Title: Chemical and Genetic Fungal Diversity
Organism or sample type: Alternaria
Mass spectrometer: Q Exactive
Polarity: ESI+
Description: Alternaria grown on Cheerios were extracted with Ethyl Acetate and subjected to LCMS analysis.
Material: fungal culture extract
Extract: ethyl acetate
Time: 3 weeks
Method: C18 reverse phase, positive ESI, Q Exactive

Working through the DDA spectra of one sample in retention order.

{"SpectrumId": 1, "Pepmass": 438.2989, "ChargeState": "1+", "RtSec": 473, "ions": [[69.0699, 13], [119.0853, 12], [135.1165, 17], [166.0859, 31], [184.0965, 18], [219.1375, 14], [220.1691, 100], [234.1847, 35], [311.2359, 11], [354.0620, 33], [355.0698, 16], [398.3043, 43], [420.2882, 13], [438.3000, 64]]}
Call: The ion is C28H40NO3+. (p = 0.97)

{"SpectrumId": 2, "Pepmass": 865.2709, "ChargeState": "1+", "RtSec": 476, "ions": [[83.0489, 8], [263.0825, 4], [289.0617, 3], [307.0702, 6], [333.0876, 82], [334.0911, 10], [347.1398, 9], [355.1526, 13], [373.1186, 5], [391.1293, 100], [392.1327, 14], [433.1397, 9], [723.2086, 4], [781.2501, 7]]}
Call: No annotation.

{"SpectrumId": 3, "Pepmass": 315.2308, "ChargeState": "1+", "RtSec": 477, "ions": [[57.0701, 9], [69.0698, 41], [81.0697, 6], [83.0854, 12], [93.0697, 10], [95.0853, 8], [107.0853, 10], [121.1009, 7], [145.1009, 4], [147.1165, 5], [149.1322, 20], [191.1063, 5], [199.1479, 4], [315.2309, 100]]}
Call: The ion is C21H31O2+. (p = 1.00)

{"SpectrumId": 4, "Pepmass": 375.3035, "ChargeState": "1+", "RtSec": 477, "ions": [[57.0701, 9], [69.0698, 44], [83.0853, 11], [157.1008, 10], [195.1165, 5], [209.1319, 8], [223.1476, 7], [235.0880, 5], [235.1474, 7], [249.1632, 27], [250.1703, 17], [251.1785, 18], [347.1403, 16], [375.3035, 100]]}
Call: Assigned ions: 249.1632 C19H21+, 69.0698 C5H9+. The ion is C28H39+. (p = 1.00)

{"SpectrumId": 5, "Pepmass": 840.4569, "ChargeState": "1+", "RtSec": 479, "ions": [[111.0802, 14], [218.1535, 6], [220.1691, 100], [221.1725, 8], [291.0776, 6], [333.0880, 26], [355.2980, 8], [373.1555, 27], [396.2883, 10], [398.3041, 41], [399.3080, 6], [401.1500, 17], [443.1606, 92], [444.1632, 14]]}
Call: Unknown.

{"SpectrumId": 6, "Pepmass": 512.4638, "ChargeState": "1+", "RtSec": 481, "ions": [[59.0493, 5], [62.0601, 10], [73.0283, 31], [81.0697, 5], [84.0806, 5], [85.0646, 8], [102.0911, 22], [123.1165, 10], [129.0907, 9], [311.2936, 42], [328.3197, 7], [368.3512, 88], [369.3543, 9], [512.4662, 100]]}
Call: The ion is C31H62NO4+. (p = 0.97)

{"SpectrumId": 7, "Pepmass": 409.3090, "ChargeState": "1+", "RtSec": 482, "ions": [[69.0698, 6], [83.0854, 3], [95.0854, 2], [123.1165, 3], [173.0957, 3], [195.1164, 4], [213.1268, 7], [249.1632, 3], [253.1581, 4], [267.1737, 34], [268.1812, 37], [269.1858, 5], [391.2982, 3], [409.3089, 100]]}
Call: Best ion formula, uncertain: C28H41O2+. Class: Steroids and steroid derivatives. (p = 0.81)

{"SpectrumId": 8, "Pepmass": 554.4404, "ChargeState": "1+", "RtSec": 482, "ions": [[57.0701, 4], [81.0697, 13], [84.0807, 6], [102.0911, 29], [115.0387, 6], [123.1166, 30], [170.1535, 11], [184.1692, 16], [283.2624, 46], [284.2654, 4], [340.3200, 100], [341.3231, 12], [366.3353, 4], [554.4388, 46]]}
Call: The ion is C32H60NO6+. (p = 0.96)

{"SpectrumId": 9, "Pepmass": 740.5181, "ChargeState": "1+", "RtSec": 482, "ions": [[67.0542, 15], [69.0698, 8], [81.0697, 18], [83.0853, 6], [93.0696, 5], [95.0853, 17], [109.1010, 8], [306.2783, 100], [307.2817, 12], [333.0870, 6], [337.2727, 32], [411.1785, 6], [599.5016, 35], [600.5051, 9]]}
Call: PE 36:4, C41H74NO8P, [M+H]+; phosphatidylethanolamine by its class-specific fragments. Only the total of carbons and double bonds is known.

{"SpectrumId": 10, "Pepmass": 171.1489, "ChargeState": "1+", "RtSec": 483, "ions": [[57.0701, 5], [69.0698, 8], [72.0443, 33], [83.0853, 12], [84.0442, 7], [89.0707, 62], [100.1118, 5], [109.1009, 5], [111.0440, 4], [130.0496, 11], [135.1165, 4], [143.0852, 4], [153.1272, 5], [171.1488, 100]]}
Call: Ion C9H19N2O+, likely [M+H]+ of C9H18N2O; structure open. (p = 0.93).
Possible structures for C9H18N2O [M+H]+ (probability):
3-Cyclohexyl-1,1-dimethylurea, CN(C)C(=O)NC1CCCCC1 (0.14)
other (0.86)

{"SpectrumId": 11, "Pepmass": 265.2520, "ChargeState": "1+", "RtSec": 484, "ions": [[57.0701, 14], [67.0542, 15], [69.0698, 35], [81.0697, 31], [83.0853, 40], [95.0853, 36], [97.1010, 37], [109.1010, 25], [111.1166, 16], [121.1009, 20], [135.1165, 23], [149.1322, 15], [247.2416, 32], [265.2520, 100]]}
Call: Assigned ions: 97.1010 C7H13+, 83.0853 C6H11+. The ion is C18H33O+. (p = 1.00)

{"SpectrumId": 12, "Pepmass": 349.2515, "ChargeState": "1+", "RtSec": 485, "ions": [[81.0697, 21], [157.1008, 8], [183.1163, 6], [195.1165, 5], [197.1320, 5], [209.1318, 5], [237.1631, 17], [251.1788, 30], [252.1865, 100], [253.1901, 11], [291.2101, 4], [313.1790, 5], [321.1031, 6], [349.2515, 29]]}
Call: Best ion formula, uncertain: C25H33O+. Possibly formed in the source. (p = 0.52)

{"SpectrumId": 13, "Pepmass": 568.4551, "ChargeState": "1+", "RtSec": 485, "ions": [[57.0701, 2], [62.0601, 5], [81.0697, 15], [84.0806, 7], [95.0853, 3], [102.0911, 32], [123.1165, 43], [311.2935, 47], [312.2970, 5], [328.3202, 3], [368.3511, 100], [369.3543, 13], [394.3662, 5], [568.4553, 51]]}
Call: Ion C33H62NO6+, likely [M+H]+ of C33H61NO6; structure open. (p = 0.97).
Possible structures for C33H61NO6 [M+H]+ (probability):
CCCCCCCCCCCCCCCCCC(=O)OCCN1C(C)(C)CC(OC(=O)CCC(=O)O)CC1(C)C (in silico) (0.22)
other (0.78)

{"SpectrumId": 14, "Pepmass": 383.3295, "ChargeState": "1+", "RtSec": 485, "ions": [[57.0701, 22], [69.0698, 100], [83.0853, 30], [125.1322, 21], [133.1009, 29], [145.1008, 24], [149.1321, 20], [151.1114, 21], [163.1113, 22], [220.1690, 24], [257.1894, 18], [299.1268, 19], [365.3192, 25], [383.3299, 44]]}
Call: The ion is C27H43O+. (p = 1.00)

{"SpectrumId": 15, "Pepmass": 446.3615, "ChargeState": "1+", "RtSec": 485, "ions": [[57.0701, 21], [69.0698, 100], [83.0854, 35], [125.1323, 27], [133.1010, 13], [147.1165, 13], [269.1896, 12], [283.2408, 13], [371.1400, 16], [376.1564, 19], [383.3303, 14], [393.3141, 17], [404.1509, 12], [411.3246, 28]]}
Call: Fragments: 83.0854 C6H11+, 69.0698 C5H9+. Ion C28H48NO3+, likely [M+NH4]+ of C28H44O3; structure open. (p = 0.96).
Possible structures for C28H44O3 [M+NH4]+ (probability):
Ergosterol peroxide, CC(C)C(C)C=CC(C)C1CCC2C1(C)CCC1C23C=CC2(CC(O)CCC12C)OO3 (0.30)
other (0.70)

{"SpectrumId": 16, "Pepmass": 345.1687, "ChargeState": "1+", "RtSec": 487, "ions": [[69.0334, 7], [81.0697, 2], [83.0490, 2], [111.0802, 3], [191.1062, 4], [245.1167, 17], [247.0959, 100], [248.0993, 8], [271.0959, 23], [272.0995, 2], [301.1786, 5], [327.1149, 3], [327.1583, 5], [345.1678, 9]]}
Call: The ion is C20H25O5+. (p = 0.99)

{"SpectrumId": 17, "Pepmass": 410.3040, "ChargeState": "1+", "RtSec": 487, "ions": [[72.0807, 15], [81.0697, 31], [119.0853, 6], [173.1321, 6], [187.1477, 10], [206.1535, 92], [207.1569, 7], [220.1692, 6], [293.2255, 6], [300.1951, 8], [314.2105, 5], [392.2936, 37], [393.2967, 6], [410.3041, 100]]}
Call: The ion is C27H40NO2+. (p = 0.93)

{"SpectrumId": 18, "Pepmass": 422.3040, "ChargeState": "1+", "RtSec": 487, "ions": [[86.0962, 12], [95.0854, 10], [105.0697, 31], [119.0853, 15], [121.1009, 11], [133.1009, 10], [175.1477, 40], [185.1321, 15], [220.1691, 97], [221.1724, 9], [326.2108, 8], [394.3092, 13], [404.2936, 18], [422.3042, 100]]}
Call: Main product ions: 404.2936 C28H38NO+, 220.1691 C14H22NO+, 175.1477 C13H19+, 105.0697 C8H9+. Best ion formula, uncertain: C28H40NO2+. (p = 0.81)

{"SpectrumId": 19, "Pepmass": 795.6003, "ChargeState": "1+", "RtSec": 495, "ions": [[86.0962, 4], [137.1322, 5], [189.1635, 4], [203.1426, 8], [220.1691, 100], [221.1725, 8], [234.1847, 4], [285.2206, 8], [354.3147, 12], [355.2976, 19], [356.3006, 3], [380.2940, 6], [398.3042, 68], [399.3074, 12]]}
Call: No annotation.

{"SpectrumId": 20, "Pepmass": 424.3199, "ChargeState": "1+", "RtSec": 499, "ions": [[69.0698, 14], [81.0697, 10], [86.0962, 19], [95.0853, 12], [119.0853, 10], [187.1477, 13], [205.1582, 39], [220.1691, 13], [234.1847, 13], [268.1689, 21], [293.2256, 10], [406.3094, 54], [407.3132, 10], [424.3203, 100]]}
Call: Best ion formula, uncertain: C28H42NO2+. (p = 0.84)
